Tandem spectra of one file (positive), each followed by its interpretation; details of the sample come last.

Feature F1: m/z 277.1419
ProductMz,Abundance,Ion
105.069,3,C8H9+
143.085,3,C11H11+
157.100,3,C12H13+
159.116,2,C12H15+
161.095,2,C11H13O+
171.080,5,C12H11O+
171.115,1,C13H15+
175.111,16,C12H15O+
182.108,5,
185.095,2,C13H13O+
185.132,2,C14H17+
189.090,6,C12H13O2+
189.126,3,C13H17O+
195.116,3,C15H15+
197.132,6,
198.102,2,
199.111,4,C14H15O+
203.106,11,
213.126,21,C15H17O+
217.085,2,
217.121,2,C14H17O2+
223.111,3,C16H15O+
231.102,2,
231.137,7,C15H19O2+
241.121,47,C16H17O2+
259.132,19,C16H19O3+
277.142,100,C16H21O4+ precursor
Assignment: Level 3: related to the [M+H]+ ion of 14-Hydroxy-Parthenolide, C=C1C(=O)OC2C1CCC(CO)=CCCC1(C)OC21, with +C (+12.0000 Da). Formula C16H20O4, [M+H]+. The scaffold is a hypothesis. Elutes at 6.4 min.

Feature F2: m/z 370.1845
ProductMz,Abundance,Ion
145.101,7,C11H13+
173.096,7,C12H13O+
177.090,7,C11H13O2+
187.111,8,C13H15O+
201.090,8,C13H13O2+
201.127,8,C14H17O+
203.106,7,C13H15O2+
205.121,9,C13H17O2+
215.106,9,
217.121,7,C14H17O2+
219.137,7,C14H19O2+
229.122,12,C15H17O2+
233.116,10,C14H17O3+
247.132,14,C15H19O3+
257.116,16,C16H17O3+
261.147,15,C16H21O3+
275.126,29,C16H19O4+
289.142,28,C17H21O4+
293.137,100,C16H21O5+
303.122,11,C17H19O5+
307.152,29,C17H23O5+
317.137,22,C18H21O5+
317.174,11,
321.131,19,C17H21O6+
335.148,67,C18H23O6+
335.184,13,
353.158,59,C18H25O7+
370.185,16,C18H28NO7+ precursor
Assignment: Ion C18H28NO7+, likely [M+NH4]+ of C18H24O7; structure open. Estimated probability 0.96. Elutes at 6.4 min.

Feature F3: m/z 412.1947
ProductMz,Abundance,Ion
135.080,17,C9H11O+
201.090,21,C13H13O2+
229.122,22,C15H17O2+
243.100,18,
243.137,17,C16H19O2+
257.116,17,
271.131,30,C17H19O3+
285.147,23,C18H21O3+
289.142,27,C17H21O4+
299.126,28,C18H19O4+
303.121,18,C17H19O5+
303.158,19,C18H23O4+
313.141,19,C19H21O4+
317.100,16,C17H17O6+
317.137,49,C18H21O5+
327.121,16,C19H19O5+
331.152,47,C19H23O5+
331.189,22,
335.147,24,C18H23O6+
345.132,28,C19H21O6+
349.163,45,C19H25O6+
359.146,32,
359.185,25,
363.142,31,C19H23O7+
377.120,18,
377.158,100,C20H25O7+
377.197,24,
395.170,45,C20H27O8+
Assignment: Ion C20H30NO8+, likely [M+NH4]+ of C20H26O8; structure open. Estimated probability 0.94. Elutes at 6.4 min.

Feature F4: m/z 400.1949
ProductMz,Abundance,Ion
123.080,17,C8H11O+
133.101,19,C10H13+
149.095,17,C10H13O+
189.091,20,C12H13O2+
189.127,21,C13H17O+
217.122,17,C14H17O2+
231.137,18,C15H19O2+
245.115,23,
259.131,28,C16H19O3+
273.147,17,C17H21O3+
277.142,31,C16H21O4+
287.126,28,C17H19O4+
291.121,23,C16H19O5+
291.158,17,C17H23O4+
301.178,22,
305.137,49,C17H21O5+
315.121,17,C18H19O5+
319.153,50,C18H23O5+
323.147,24,C17H23O6+
329.174,23,
333.131,39,C18H21O6+
337.163,37,C18H25O6+
347.147,42,C19H23O6+
347.185,37,
351.142,40,C18H23O7+
365.158,100,C19H25O7+
365.196,35,
383.169,39,C19H27O8+
Assignment: Ion C19H30NO8+, likely [M+NH4]+ of C19H26O8; structure open. Estimated probability 0.95. Elutes at 6.4 min.

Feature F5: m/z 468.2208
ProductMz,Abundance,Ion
95.085,27,C7H11+
109.064,28,C7H9O+
117.054,32,C5H9O3+
119.085,27,C9H11+
123.080,39,C8H11O+
149.096,24,C10H13O+
163.075,29,C10H11O2+
187.111,23,C13H15O+
189.090,23,C12H13O2+
191.106,28,C12H15O2+
231.100,24,C14H15O3+
327.157,36,C20H23O4+
341.173,27,C21H25O4+
345.169,28,C20H25O5+
355.152,40,C21H23O5+
369.168,47,C22H25O5+
373.125,23,
373.164,39,C21H25O6+
383.146,26,C22H23O6+
387.179,69,C22H27O6+
401.157,29,C22H25O7+
405.190,27,C22H29O7+
415.169,62,
415.213,25,
419.168,26,C22H27O8+
433.139,28,
433.186,100,C23H29O8+
451.196,30,C23H31O9+
Assignment: Ion C23H34NO9+, likely [M+NH4]+ of C23H30O9; structure open. Estimated probability 0.92. Elutes at 6.5 min.

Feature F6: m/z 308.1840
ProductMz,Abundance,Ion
109.101,4,C8H13+
123.031,3,
123.116,2,
136.039,2,
137.132,8,C10H17+
142.049,4,C6H8NO3+
154.049,67,C7H8NO3+
168.065,16,C8H10NO3+
182.080,10,C9H12NO3+
196.096,3,C10H14NO3+
216.101,7,
230.117,6,C14H16NO2+
234.111,3,C13H16NO3+
244.132,7,C15H18NO2+
259.155,4,
290.173,45,C17H24NO3+
308.184,100,C17H26NO4+ precursor
Assignment: Ion C17H26NO4+, likely [M+H]+ of C17H25NO4; structure open. Estimated probability 0.99. Elutes at 6.5 min.

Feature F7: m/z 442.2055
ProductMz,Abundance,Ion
99.044,19,C5H7O2+
123.080,28,C8H11O+
135.080,20,C9H11O+
149.096,20,C10H13O+
151.075,20,C9H11O2+
161.096,25,C11H13O+
173.095,22,C12H13O+
177.090,19,C11H13O2+
179.106,22,C11H15O2+
189.090,20,C12H13O2+
203.106,20,C13H15O2+
273.147,20,C17H21O3+
287.126,21,
301.141,25,C18H21O4+
319.152,24,C18H23O5+
329.137,33,C19H21O5+
329.172,23,C20H25O4+
333.131,24,C18H21O6+
347.147,35,C19H23O6+
357.131,23,C20H21O6+
361.163,44,C20H25O6+
375.142,36,C20H23O7+
379.174,50,C20H27O7+
389.154,51,
389.196,20,
401.157,18,
407.167,100,C21H27O8+
425.178,24,C21H29O9+
Assignment: Ion C21H32NO9+, likely [M+NH4]+ of C21H28O9; structure open. Estimated probability 0.99. Elutes at 6.5 min.

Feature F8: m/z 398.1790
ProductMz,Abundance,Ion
215.107,18,C14H15O2+
229.122,19,C15H17O2+
243.136,16,C16H19O2+
257.117,23,C16H17O3+
257.152,17,C17H21O2+
271.131,23,C17H19O3+
275.127,18,C16H19O4+
285.110,23,C17H17O4+
285.146,19,C18H21O3+
289.142,22,C17H21O4+
299.126,20,C18H19O4+
303.121,70,C17H19O5+
303.157,24,C18H23O4+
317.136,42,C18H21O5+
317.174,31,
321.132,36,C17H21O6+
321.169,16,C18H25O5+
331.115,21,C18H19O6+
335.147,33,C18H23O6+
345.132,35,C19H21O6+
345.168,24,
349.126,23,C18H21O7+
349.164,17,
363.142,100,C19H23O7+
363.180,48,
381.148,49,
381.196,30,
398.174,42,
Assignment: Ion C19H28NO8+, likely [M+NH4]+ of C19H24O8; structure open. Estimated probability 0.96. Elutes at 6.6 min.

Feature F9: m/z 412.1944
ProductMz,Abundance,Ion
167.070,20,C9H11O3+
177.090,18,C11H13O2+
229.121,20,C15H17O2+
243.137,19,C16H19O2+
257.116,22,
257.153,21,C17H21O2+
271.131,29,C17H19O3+
275.127,19,C16H19O4+
285.111,17,C17H17O4+
285.147,19,C18H21O3+
289.142,23,C17H21O4+
299.126,30,C18H19O4+
299.162,20,C19H23O3+
303.157,24,C18H23O4+
313.178,19,
317.137,51,C18H21O5+
331.152,46,C19H23O5+
331.189,25,
335.147,41,C18H23O6+
345.132,30,C19H21O6+
349.163,62,C19H25O6+
359.146,47,
359.187,28,
363.142,34,C19H23O7+
377.157,100,C20H25O7+
377.196,50,
395.169,64,C20H27O8+
412.191,22,C20H30NO8+ precursor
Assignment: Ion C20H30NO8+, likely [M+NH4]+ of C20H26O8; structure open. Estimated probability 0.96. Elutes at 6.6 min.

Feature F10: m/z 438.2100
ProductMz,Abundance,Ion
107.085,18,C8H11+
123.080,19,C8H11O+
125.059,17,C7H9O2+
173.096,19,C12H13O+
213.091,18,C14H13O2+
241.121,17,C16H17O2+
269.117,17,
269.152,17,C18H21O2+
283.133,19,
297.147,30,C19H21O3+
301.142,20,C18H21O4+
315.157,19,C19H23O4+
325.142,21,C20H21O4+
329.137,21,C19H21O5+
343.116,17,C19H19O6+
343.153,27,C20H23O5+
357.168,42,C21H25O5+
357.206,19,
361.127,17,C19H21O7+
361.163,19,C20H25O6+
371.148,26,C21H23O6+
375.140,21,
375.179,36,C21H27O6+
385.161,45,
385.201,20,
403.172,100,C22H27O7+
403.212,26,
421.186,51,
Assignment: Ion C22H32NO8+, likely [M+NH4]+ of C22H28O8; structure open. Estimated probability 0.92. Elutes at 6.6 min.

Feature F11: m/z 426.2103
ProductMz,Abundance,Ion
107.085,26,C8H11+
121.101,25,C9H13+
161.096,27,C11H13O+
227.105,28,C15H15O2+
229.122,26,C15H17O2+
285.111,28,
299.162,28,C19H23O3+
303.157,37,C18H23O4+
313.142,37,C19H21O4+
317.137,33,C18H21O5+
327.157,34,C20H23O4+
331.115,31,C18H19O6+
331.152,44,C19H23O5+
345.132,26,C19H21O6+
345.168,58,C20H25O5+
349.163,26,C19H25O6+
359.147,46,C20H23O6+
363.139,39,
363.181,45,
373.162,55,C21H25O6+
373.201,26,
377.116,37,
377.157,33,C20H25O7+
391.134,29,
391.173,100,C21H27O7+
391.212,29,
409.145,34,
409.190,51,
Assignment: Ion C21H32NO8+, likely [M+NH4]+ of C21H28O8; structure open. Estimated probability 0.93. Elutes at 6.7 min.

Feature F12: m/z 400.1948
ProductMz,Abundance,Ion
99.044,15,C5H7O2+
133.101,19,C10H13+
161.095,22,C11H13O+
189.090,23,C12H13O2+
207.101,16,C12H15O3+
217.122,17,C14H17O2+
227.106,17,
245.116,24,
259.132,45,C16H19O3+
269.116,16,C17H17O3+
273.111,29,C16H17O4+
273.147,16,C17H21O3+
277.142,16,C16H21O4+
287.126,52,C17H19O4+
291.121,18,C16H19O5+
291.157,19,C17H23O4+
305.137,75,C17H21O5+
315.120,25,C18H19O5+
319.153,35,C18H23O5+
323.147,39,C17H23O6+
333.132,60,C18H21O6+
337.163,37,C18H25O6+
347.147,31,C19H23O6+
347.185,27,
351.142,79,C18H23O7+
365.158,100,C19H25O7+
365.196,22,
383.170,54,C19H27O8+
Assignment: Ion C19H30NO8+, likely [M+NH4]+ of C19H26O8; structure open. Estimated probability 0.96. Elutes at 6.7 min.

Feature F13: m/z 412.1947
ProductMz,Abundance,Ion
123.080,18,C8H11O+
133.101,21,C10H13+
135.080,18,C9H11O+
173.096,21,C12H13O+
193.122,33,C12H17O2+
229.122,20,C15H17O2+
253.142,43,C14H21O4+
257.117,27,
271.132,25,C17H19O3+
285.147,21,C18H21O3+
289.142,20,C17H21O4+
299.126,26,C18H19O4+
299.162,19,C19H23O3+
303.120,18,C17H19O5+
303.158,21,C18H23O4+
313.141,23,C19H21O4+
317.136,42,C18H21O5+
331.153,42,C19H23O5+
331.190,23,
335.147,27,C18H23O6+
345.132,33,C19H21O6+
349.163,57,C19H25O6+
359.147,36,C20H23O6+
359.184,36,
363.142,40,C19H23O7+
377.157,100,C20H25O7+
377.196,54,
395.167,55,C20H27O8+
Assignment: Ion C20H30NO8+, likely [M+NH4]+ of C20H26O8; structure open. Estimated probability 0.96. Elutes at 6.8 min.

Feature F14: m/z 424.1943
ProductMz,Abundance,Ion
159.116,25,C12H15+
173.095,33,C12H13O+
185.132,29,C14H17+
187.111,92,C13H15O+
203.105,39,C13H15O2+
215.142,62,C15H19O+
231.137,27,C15H19O2+
241.121,26,C16H17O2+
243.137,29,C16H19O2+
259.132,100,C16H19O3+
277.142,79,C16H21O4+
287.127,36,C17H19O4+
297.146,23,C19H21O3+
301.142,31,C18H21O4+
303.158,27,C18H23O4+
305.137,84,C17H21O5+
311.126,31,C19H19O4+
329.136,66,C19H21O5+
329.174,26,C20H25O4+
343.152,39,C20H23O5+
343.186,33,
361.163,69,C20H25O6+
371.146,25,
371.184,38,
375.142,23,C20H23O7+
389.153,73,
389.201,61,
407.165,68,
Assignment: The ion is C21H30NO8+. Estimated probability 0.90. Elutes at 6.8 min.

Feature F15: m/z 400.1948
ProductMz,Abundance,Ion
161.096,18,C11H13O+
189.090,20,C12H13O2+
203.106,16,C13H15O2+
217.122,17,C14H17O2+
245.116,21,
249.111,21,C14H17O4+
259.132,29,C16H19O3+
273.147,17,C17H21O3+
277.141,18,C16H21O4+
287.126,36,C17H19O4+
291.121,16,C16H19O5+
301.142,16,C18H21O4+
301.178,16,
305.136,47,C17H21O5+
305.173,19,C18H25O4+
315.158,18,
319.152,34,C18H23O5+
319.189,19,
323.148,20,C17H23O6+
333.131,23,C18H21O6+
333.168,22,
337.163,34,C18H25O6+
347.149,28,C19H23O6+
347.184,29,
351.142,41,C18H23O7+
365.158,100,C19H25O7+
365.196,20,
383.169,53,C19H27O8+
Assignment: Ion C19H30NO8+, likely [M+NH4]+ of C19H26O8; structure open. Estimated probability 0.95. Elutes at 6.9 min.

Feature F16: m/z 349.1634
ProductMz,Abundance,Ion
145.101,6,C11H13+
157.100,6,C12H13+
173.096,10,C12H13O+
187.111,6,C13H15O+
197.131,7,C15H17+
201.090,7,C13H13O2+
215.106,7,C14H15O2+
215.143,7,C15H19O+
229.120,11,C15H17O2+
239.143,9,C17H19O+
243.137,8,C16H19O2+
257.118,8,
257.153,32,C17H21O2+
261.148,6,C16H21O3+
271.132,9,C17H19O3+
275.163,100,C17H23O3+
285.147,13,C18H21O3+
285.184,7,
289.140,10,
302.103,14,
303.158,49,C18H23O4+
303.193,7,
306.098,6,
313.142,9,C19H21O4+
317.129,20,
331.153,47,C19H23O5+
331.189,9,
349.160,49,C19H25O6+ precursor
Assignment: The ion is C19H25O6+. Estimated probability 0.99. Elutes at 7.0 min.

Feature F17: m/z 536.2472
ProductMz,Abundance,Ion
95.085,23,C7H11+
109.064,30,C7H9O+
119.085,25,C9H11+
131.086,13,C10H11+
133.101,14,C10H13+
135.080,25,C9H11O+
139.075,22,C8H11O2+
147.080,13,C10H11O+
149.096,25,C10H13O+
151.074,14,C9H11O2+
157.100,14,C12H13+
159.117,24,C12H15+
161.096,31,C11H13O+
165.090,22,C10H13O2+
173.096,14,C12H13O+
175.111,13,C12H15O+
189.090,13,C12H13O2+
189.127,13,C13H17O+
191.106,14,C12H15O2+
203.105,13,C13H15O2+
205.085,24,C12H13O3+
215.106,21,C14H15O2+
217.122,24,C14H17O2+
455.204,33,C26H31O7+
483.197,28,
483.248,17,
501.211,100,C27H33O9+
519.217,57,
Assignment: Ion C27H38NO10+, likely [M+NH4]+ of C27H34O10; structure open. Estimated probability 0.95. Elutes at 7.0 min.

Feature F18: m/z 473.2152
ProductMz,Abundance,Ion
83.049,36,C5H7O+
95.085,36,C7H11+
97.065,35,C6H9O+
99.044,31,C5H7O2+
105.069,31,C8H9+
107.085,85,C8H11+
109.064,53,C7H9O+
111.080,30,C7H11O+
119.085,77,C9H11+
121.101,63,C9H13+
123.080,33,C8H11O+
135.080,64,C9H11O+
145.101,35,C11H13+
147.080,34,C10H11O+
147.116,61,C11H15+
149.096,37,C10H13O+
157.100,36,C12H13+
159.116,58,C12H15+
161.095,34,C11H13O+
173.095,75,C12H13O+
175.075,32,C11H11O2+
203.106,31,C13H15O2+
207.100,31,C12H15O3+
213.127,31,C15H17O+
217.084,34,C13H13O3+
437.186,42,
455.203,100,C26H31O7+
455.252,34,
Assignment: Tentative composition C26H33O8+. Estimated probability 0.71. Elutes at 7.1 min.

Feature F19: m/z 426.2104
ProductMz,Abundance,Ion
117.054,88,C5H9O3+
121.100,23,C9H13+
123.080,23,C8H11O+
125.059,24,C7H9O2+
135.080,24,C9H11O+
149.096,31,C10H13O+
187.111,24,C13H15O+
243.137,34,C16H19O2+
257.152,25,C17H21O2+
271.132,25,
289.142,23,C17H21O4+
303.159,26,C18H23O4+
313.141,36,C19H21O4+
327.157,23,C20H23O4+
331.116,25,C18H19O6+
331.152,57,C19H23O5+
345.169,51,C20H25O5+
345.206,33,
349.164,23,C19H25O6+
359.147,44,C20H23O6+
363.179,51,C20H27O6+
373.161,39,
377.158,43,C20H25O7+
385.162,25,
391.134,23,
391.172,100,C21H27O7+
391.213,41,
409.188,48,
Assignment: Ion C21H32NO8+, likely [M+NH4]+ of C21H28O8; structure open. Estimated probability 0.97. Elutes at 7.1 min.

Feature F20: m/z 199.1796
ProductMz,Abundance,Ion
83.085,10,C6H11+
100.075,76,C5H10NO+
117.102,6,C5H13N2O+
199.179,100,C11H23N2O+ precursor
Assignment: Ion C11H23N2O+, likely [M+H]+ of C11H22N2O; structure open. Estimated probability 0.93. Elutes at 7.4 min.
Candidates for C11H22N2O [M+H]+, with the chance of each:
- O=CNCCCCNC1CCCCC1 (in silico), p=7%
- N-[3-(cyclohexylamino)propyl]acetamide, CC(=O)NCCCNC1CCCCC1 (in silico), p=3%
- 5-(cyclohexylamino)pentanamide, NC(=O)CCCCNC1CCCCC1, p=3%
- other, p=87%

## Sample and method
Source given for the study: environmental samples
MS platform: Q Exactive
Study design: Non-targeted LC-MS/MS of dissolved organic matter extracted from Amazon rain-forest soil water. Samples appear to be taken at several sites, replicate plots and depths or times, alongside blanks and QC runs.
Setting: Amazon rain-forest soil
Extract: solid phase extraction (PPL), methanol
Method: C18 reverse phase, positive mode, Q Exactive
Material: soil dissolved organic matter
Data set: Soil DOM
